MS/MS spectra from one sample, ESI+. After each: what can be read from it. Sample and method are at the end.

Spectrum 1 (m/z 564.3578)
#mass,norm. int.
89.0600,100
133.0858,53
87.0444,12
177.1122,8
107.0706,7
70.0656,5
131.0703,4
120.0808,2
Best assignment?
[M+NH4]+ of C24H50O13. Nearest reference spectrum dodecaethylene glycol, OCCOCCOCCOCCOCCOCCOCCOCCOCCOCCOCCOCCO; the fit is partial, so an isomer is as likely. Eluted at 503 s.
Fragment ions: 177.1122 C8H17O4+ | 133.0858 C6H13O3+ | 131.0703 C6H11O3+ | 89.0600 C4H9O2+ | 87.0444 C4H7O2+

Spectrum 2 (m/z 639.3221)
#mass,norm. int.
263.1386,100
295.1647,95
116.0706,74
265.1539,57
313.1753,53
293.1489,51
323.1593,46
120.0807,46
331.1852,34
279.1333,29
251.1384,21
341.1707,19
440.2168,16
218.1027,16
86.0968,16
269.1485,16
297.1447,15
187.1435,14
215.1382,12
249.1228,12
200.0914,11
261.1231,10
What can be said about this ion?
Likely formula C30H46N4O11 ([M+H]+, ion C30H47N4O11+). Eluted at 500 s.
Structure candidates for C30H46N4O11 [M+H]+, most likely first: 0.18 CC(C)CC(NC(=O)C(NCC(=O)C(O)C(O)C(O)CO)C(C)O)C(=O)NC(Cc1ccccc1)C(=O)N1CCCC1C(=O)O (in silico) | 0.82 something else
Fragment ions: 341.1707 C16H25N2O6+ | 323.1593 C16H23N2O5+ | 313.1753 C15H25N2O5+ | 297.1447 C14H21N2O5+ | 295.1647 C15H23N2O4+ | 293.1489 C15H21N2O4+ | 279.1333 C14H19N2O4+ | 265.1539 C14H21N2O3+ | 263.1386 C14H19N2O3+ | 261.1231 C14H17N2O3+ | 251.1384 C13H19N2O3+ | 249.1228 C13H17N2O3+ | 218.1027 C9H16NO5+ | 215.1382 C10H19N2O3+ | 200.0914 C9H14NO4+ | 187.1435 C9H19N2O2+ | 120.0807 C8H10N+ | 116.0706 C5H10NO2+ | 86.0968 C5H12N+

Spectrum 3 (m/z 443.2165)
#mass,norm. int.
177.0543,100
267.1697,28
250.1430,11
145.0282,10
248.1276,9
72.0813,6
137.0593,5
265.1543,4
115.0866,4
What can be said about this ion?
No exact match. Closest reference: Diferuloyl putrescine, COc1cc(C=CC(=O)NCCCCNC(=O)C=Cc2ccc(O)c(OC)c2)ccc1O ([M+H]+ 441.2020), shifted by +2.0157 (+H2). That gives C24H30N2O6 ([M+H]+). Treat the relationship as a lead only. Eluted at 500 s.
Fragment ions: 267.1697 C14H23N2O3+ | 265.1543 C14H21N2O3+ | 250.1430 C14H20NO3+ | 248.1276 C14H18NO3+ | 177.0543 C10H9O3+ | 145.0282 C9H5O2+ | 115.0866 C5H11N2O+

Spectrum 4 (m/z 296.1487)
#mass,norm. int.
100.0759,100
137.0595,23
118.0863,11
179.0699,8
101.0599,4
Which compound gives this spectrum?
Composition C15H22NO5+; not identified further. Class: Phenols. Eluted at 506 s.
Fragment ions: 179.0699 C10H11O3+ | 137.0595 C8H9O2+ | 118.0863 C5H12NO2+ | 101.0599 C5H9O2+ | 100.0759 C5H10NO+

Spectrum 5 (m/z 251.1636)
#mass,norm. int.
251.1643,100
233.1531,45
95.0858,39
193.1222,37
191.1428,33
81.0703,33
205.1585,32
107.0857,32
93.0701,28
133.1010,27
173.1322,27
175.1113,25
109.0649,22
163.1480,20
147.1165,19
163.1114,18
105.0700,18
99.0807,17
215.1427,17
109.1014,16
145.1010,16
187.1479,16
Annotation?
Composition C15H23O3+; not identified further. Eluted at 505 s.
Fragment ions: 251.1643 C15H23O3+ (precursor) | 233.1531 C15H21O2+ | 215.1427 C15H19O+ | 205.1585 C14H21O+ | 193.1222 C12H17O2+ | 191.1428 C13H19O+ | 187.1479 C14H19+ | 175.1113 C12H15O+ | 173.1322 C13H17+ | 163.1480 C12H19+ | 163.1114 C11H15O+ | 147.1165 C11H15+ | 145.1010 C11H13+ | 133.1010 C10H13+ | 109.1014 C8H13+ | 109.0649 C7H9O+ | 107.0857 C8H11+ | 105.0700 C8H9+ | 99.0807 C6H11O+ | 95.0858 C7H11+ | 93.0701 C7H9+ | 81.0703 C6H9+

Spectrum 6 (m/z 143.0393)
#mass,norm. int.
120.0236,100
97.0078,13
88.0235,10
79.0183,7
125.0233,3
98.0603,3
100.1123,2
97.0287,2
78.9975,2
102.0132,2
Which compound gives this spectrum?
Unknown. Eluted at 504 s.

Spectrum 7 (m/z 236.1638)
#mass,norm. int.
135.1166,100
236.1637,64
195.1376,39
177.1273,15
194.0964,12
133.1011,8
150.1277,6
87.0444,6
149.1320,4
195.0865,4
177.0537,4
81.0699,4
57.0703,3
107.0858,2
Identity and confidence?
Composition C14H22NO2+; not identified further. Eluted at 499 s.
Fragment ions: 236.1637 C14H22NO2+ (precursor) | 195.1376 C12H19O2+ | 177.1273 C12H17O+ | 150.1277 C10H16N+ | 149.1320 C11H17+ | 135.1166 C10H15+ | 133.1011 C10H13+ | 87.0444 C4H7O2+

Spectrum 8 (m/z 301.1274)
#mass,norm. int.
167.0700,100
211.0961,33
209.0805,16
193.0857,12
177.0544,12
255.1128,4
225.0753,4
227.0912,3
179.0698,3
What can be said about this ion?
Best ion formula, uncertain: C14H21O7+. Eluted at 506 s.
Structure candidates for C14H20O7 [M+H]+, most likely first: 0.11 COc1cc(CCC(=O)OCC(O)CO)cc(OC)c1O (in silico) | 0.89 something else
Fragment ions: 225.0753 C11H13O5+ | 211.0961 C11H15O4+ | 209.0805 C11H13O4+ | 193.0857 C11H13O3+ | 167.0700 C9H11O3+

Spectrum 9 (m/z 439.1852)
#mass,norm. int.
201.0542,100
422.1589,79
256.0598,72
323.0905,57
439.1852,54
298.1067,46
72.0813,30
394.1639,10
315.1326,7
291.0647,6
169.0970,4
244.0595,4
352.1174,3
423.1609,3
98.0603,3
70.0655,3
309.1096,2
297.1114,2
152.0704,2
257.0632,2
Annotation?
Best ion formula, uncertain: C24H27N2O6+. Eluted at 498 s.
Fragment ions: 439.1852 C24H27N2O6+ (precursor) | 422.1589 C24H24NO6+ | 394.1639 C23H24NO5+ | 323.0905 C19H15O5+ | 298.1067 C17H16NO4+ | 291.0647 C18H11O4+ | 256.0598 C14H10NO4+ | 201.0542 C12H9O3+ | 72.0813 C4H10N+

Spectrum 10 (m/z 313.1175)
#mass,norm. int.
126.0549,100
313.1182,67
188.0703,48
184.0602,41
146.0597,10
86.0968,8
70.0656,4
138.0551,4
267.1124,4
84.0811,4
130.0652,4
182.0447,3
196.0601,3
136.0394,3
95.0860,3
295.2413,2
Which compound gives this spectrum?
Likely formula C17H16N2O4 ([M+H]+, ion C17H17N2O4+). Eluted at 499 s.
Structure candidates for C17H16N2O4 [M+H]+, most likely first: 0.52 Calipyridone C, Cc1cc(O)cc(=O)n1C(Cc1c[nH]c2ccccc12)C(=O)O | 0.48 something else
Fragment ions: 313.1182 C17H17N2O4+ (precursor) | 188.0703 C11H10NO2+ | 184.0602 C8H10NO4+ | 146.0597 C9H8NO+ | 138.0551 C7H8NO2+ | 126.0549 C6H8NO2+ | 70.0656 C4H8N+

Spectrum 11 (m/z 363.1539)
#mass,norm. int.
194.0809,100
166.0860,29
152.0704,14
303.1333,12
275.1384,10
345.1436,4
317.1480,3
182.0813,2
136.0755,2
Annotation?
Best ion formula, uncertain: C18H23N2O6+. Eluted at 501 s.
Fragment ions: 303.1333 C16H19N2O4+ | 275.1384 C15H19N2O3+ | 194.0809 C10H12NO3+ | 166.0860 C9H12NO2+ | 152.0704 C8H10NO2+

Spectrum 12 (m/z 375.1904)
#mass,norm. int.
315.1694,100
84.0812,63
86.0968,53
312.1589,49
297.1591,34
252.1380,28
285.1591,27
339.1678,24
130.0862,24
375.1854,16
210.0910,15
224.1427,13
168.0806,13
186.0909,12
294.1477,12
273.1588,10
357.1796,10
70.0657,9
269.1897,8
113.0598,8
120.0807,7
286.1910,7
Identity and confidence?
Likely formula C20H26N2O5 ([M+H]+, ion C20H27N2O5+). Eluted at 497 s.
Fragment ions: 315.1694 C18H23N2O3+ | 312.1589 C19H22NO3+ | 297.1591 C18H21N2O2+ | 285.1591 C17H21N2O2+ | 273.1588 C16H21N2O2+ | 269.1897 C19H25O+ | 252.1380 C17H18NO+ | 224.1427 C16H18N+ | 210.0910 C14H12NO+ | 186.0909 C12H12NO+ | 168.0806 C12H10N+ | 130.0862 C6H12NO2+ | 120.0807 C8H10N+ | 113.0598 C6H9O2+ | 86.0968 C5H12N+ | 84.0812 C5H10N+ | 70.0657 C4H8N+

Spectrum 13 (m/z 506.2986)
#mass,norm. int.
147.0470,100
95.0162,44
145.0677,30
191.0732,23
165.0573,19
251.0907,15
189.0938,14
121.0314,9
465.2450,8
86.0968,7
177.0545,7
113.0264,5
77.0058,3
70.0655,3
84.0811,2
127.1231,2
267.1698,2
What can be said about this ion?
Unknown. Eluted at 503 s.

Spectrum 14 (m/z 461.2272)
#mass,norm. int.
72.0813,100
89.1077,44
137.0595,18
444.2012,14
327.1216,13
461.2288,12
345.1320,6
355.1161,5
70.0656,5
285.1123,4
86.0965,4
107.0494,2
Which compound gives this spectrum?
Composition C24H33N2O7+; not identified further. This ion alone may not settle the call. Eluted at 504 s.
Fragment ions: 461.2288 C24H33N2O7+ (precursor) | 444.2012 C24H30NO7+ | 137.0595 C8H9O2+ | 89.1077 C4H13N2+ | 72.0813 C4H10N+ | 70.0656 C4H8N+

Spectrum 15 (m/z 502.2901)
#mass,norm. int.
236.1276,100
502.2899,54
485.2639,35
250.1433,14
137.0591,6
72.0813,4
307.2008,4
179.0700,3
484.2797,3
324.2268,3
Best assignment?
Likely formula C27H39N3O6 ([M+H]+, ion C27H40N3O6+). Eluted at 498 s.
Structure candidates for C27H39N3O6 [M+H]+, most likely first: 0.16 COc1cc(CCC(=O)NCCCCNCCCNC(=O)CCc2ccc(O)c(OC)c2)ccc1O (in silico) | 0.03 COc1ccc(CCC(=O)NCCCCNCCCNC(=O)CCc2ccc(OC)c(O)c2)cc1O (in silico) | 0.81 something else
Fragment ions: 502.2899 C27H40N3O6+ (precursor) | 485.2639 C27H37N2O6+ | 250.1433 C14H20NO3+ | 236.1276 C13H18NO3+ | 137.0591 C8H9O2+

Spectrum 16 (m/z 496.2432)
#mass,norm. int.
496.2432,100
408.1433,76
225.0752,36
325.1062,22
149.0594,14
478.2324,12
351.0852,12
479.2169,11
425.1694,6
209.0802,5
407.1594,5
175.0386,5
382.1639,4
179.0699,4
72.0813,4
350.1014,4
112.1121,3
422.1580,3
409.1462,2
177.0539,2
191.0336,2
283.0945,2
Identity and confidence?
Likely formula C27H33N3O6 ([M+H]+, ion C27H34N3O6+). Eluted at 498 s.
Structure candidates for C27H33N3O6 [M+H]+, most likely first: 0.07 COc1ccc2cc1Oc1cc(cc(OC)c1O)C=CC(=O)NCCCCNCCCNC(=O)C=C2 | 0.05 COc1cc2ccc1Oc1cc(cc(OC)c1O)C=CC(=O)NCCCCNCCCNC(=O)C=C2 (in silico) | 0.04 COc1c2ccc(c1OC)Oc1cc(ccc1O)C=CC(=O)NCCCNCCCCNC(=O)C=C2 | 0.84 something else
Fragment ions: 496.2432 C27H34N3O6+ (precursor) | 479.2169 C27H31N2O6+ | 478.2324 C27H32N3O5+ | 425.1694 C23H25N2O6+ | 408.1433 C23H22NO6+ | 407.1594 C23H23N2O5+ | 382.1639 C22H24NO5+ | 351.0852 C18H13N3O5+• | 350.1014 C20H16NO5+ | 325.1062 C19H17O5+ | 225.0752 C11H13O5+ | 209.0802 C11H13O4+ | 179.0699 C10H11O3+ | 175.0386 C10H7O3+ | 149.0594 C9H9O2+ | 72.0813 C4H10N+

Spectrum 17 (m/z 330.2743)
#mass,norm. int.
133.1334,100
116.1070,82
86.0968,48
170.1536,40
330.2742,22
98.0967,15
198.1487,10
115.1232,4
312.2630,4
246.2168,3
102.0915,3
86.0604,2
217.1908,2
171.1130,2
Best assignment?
Likely formula C17H35N3O3 ([M+H]+, ion C17H36N3O3+). Eluted at 504 s.
Fragment ions: 330.2742 C17H36N3O3+ (precursor) | 198.1487 C11H20NO2+ | 170.1536 C10H20NO+ | 133.1334 C6H17N2O+ | 116.1070 C6H14NO+ | 115.1232 C6H15N2+ | 98.0967 C6H12N+ | 86.0968 C5H12N+

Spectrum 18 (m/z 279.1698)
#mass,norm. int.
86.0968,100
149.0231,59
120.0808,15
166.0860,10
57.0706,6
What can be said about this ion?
Likely formula C15H22N2O3 ([M+H]+, ion C15H23N2O3+). Class: Carboxylic acids and derivatives. Eluted at 498 s.
Structure candidates for C15H22N2O3 [M+H]+, most likely first: 0.17 H-Ile-Phe, CCC(C)C(N)C(=O)NC(Cc1ccccc1)C(=O)O | 0.06 H-Leu-Phe-OH, CC(C)CC(N)C(=O)NC(Cc1ccccc1)C(=O)O | 0.77 something else
Fragment ions: 166.0860 C9H12NO2+ | 149.0231 C8H5O3+ | 120.0808 C8H10N+ | 86.0968 C5H12N+ | 57.0706 C4H9+

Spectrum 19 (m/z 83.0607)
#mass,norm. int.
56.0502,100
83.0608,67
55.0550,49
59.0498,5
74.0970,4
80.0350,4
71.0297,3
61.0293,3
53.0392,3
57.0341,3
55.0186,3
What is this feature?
No annotation. Eluted at 496 s.

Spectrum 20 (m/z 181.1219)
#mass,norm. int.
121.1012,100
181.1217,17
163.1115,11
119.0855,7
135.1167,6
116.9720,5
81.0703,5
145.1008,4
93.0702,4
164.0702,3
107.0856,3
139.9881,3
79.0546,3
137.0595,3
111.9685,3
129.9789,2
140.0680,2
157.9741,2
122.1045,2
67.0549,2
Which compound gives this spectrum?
Composition C11H17O2+; not identified further. Eluted at 496 s.
Fragment ions: 181.1217 C11H17O2+ (precursor) | 163.1115 C11H15O+ | 145.1008 C11H13+ | 135.1167 C10H15+ | 121.1012 C9H13+ | 119.0855 C9H11+ | 93.0702 C7H9+ | 81.0703 C6H9+

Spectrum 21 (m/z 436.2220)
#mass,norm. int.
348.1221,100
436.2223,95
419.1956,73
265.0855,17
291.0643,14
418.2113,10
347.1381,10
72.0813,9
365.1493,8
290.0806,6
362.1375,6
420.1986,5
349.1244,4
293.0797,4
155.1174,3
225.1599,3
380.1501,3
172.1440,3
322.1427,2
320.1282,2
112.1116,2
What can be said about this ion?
Likely formula C25H29N3O4 ([M+H]+, ion C25H30N3O4+). Eluted at 500 s.
Structure candidates for C25H29N3O4 [M+H]+, most likely first: 0.21 Cadabicine, O=C1C=Cc2ccc(O)c(c2)Oc2ccc(cc2)C=CC(=O)NCCCNCCCCN1 | 0.08 O=C1C=Cc2ccc(cc2)Oc2cc(ccc2O)C=CC(=O)NCCCNCCCCN1 (in silico) | 0.71 something else
Fragment ions: 436.2223 C25H30N3O4+ (precursor) | 419.1956 C25H27N2O4+ | 418.2113 C25H28N3O3+ | 365.1493 C21H21N2O4+ | 348.1221 C21H18NO4+ | 347.1381 C21H19N2O3+ | 291.0643 C18H11O4+ | 290.0806 C18H12NO3+ | 265.0855 C17H13O3+ | 72.0813 C4H10N+

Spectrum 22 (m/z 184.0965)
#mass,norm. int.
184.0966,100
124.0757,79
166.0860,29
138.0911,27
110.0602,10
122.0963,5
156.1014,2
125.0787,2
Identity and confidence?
Likely formula C9H13NO3 ([M+H]+, ion C9H14NO3+). Eluted at 496 s.
Structure candidates for C9H13NO3 [M+H]+, most likely first: 0.07 CC1(C)OC(=O)C2C(=O)NCCC21 | 0.04 O=C(O)CC12CCCN1C(=O)CC2 (in silico) | 0.89 something else
Fragment ions: 184.0966 C9H14NO3+ (precursor) | 166.0860 C9H12NO2+ | 138.0911 C8H12NO+ | 124.0757 C7H10NO+ | 122.0963 C8H12N+ | 110.0602 C6H8NO+

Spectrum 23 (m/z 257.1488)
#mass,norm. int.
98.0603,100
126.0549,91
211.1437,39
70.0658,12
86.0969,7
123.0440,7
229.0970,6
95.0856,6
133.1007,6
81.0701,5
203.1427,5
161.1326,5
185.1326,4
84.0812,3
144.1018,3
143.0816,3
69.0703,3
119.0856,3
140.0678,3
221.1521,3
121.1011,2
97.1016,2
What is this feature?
Likely formula C12H20N2O4 ([M+H]+, ion C12H21N2O4+). Eluted at 502 s.
Structure candidates for C12H20N2O4 [M+H]+, most likely first: 0.16 CCC(C)C(NC(=O)CN1CCCC1=O)C(=O)O | 0.12 CCC(C)C(NC(=O)C1CCCN1C=O)C(=O)O (in silico) | 0.72 something else
Fragment ions: 211.1437 C11H19N2O2+ | 133.1007 C10H13+ | 126.0549 C6H8NO2+ | 123.0440 C7H7O2+ | 98.0603 C5H8NO+ | 95.0856 C7H11+ | 86.0969 C5H12N+ | 81.0701 C6H9+ | 70.0658 C4H8N+

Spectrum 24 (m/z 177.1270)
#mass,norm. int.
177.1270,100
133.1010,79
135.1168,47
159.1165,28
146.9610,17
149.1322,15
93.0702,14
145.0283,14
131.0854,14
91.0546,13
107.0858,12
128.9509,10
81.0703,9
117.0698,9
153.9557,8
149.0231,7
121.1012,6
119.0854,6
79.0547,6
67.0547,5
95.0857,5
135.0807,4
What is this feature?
Composition C12H17O+; not identified further. Eluted at 498 s.
Fragment ions: 177.1270 C12H17O+ (precursor) | 159.1165 C12H15+ | 149.1322 C11H17+ | 135.1168 C10H15+ | 135.0807 C9H11O+ | 133.1010 C10H13+ | 131.0854 C10H11+ | 121.1012 C9H13+ | 119.0854 C9H11+ | 117.0698 C9H9+ | 107.0858 C8H11+ | 95.0857 C7H11+ | 93.0702 C7H9+ | 91.0546 C7H7+ | 81.0703 C6H9+ | 79.0547 C6H7+ | 67.0547 C5H7+

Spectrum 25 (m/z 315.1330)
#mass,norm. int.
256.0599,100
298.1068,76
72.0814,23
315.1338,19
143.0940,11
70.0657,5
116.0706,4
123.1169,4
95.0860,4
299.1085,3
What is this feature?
Best ion formula, uncertain: C17H19N2O4+. Eluted at 506 s.
Fragment ions: 315.1338 C17H19N2O4+ (precursor) | 298.1068 C17H16NO4+ | 256.0599 C14H10NO4+ | 123.1169 C9H15+ | 116.0706 C5H10NO2+ | 72.0814 C4H10N+ | 70.0657 C4H8N+

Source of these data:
Organism or sample type: Mus musculus
Treatment: high-fat diet
Dataset: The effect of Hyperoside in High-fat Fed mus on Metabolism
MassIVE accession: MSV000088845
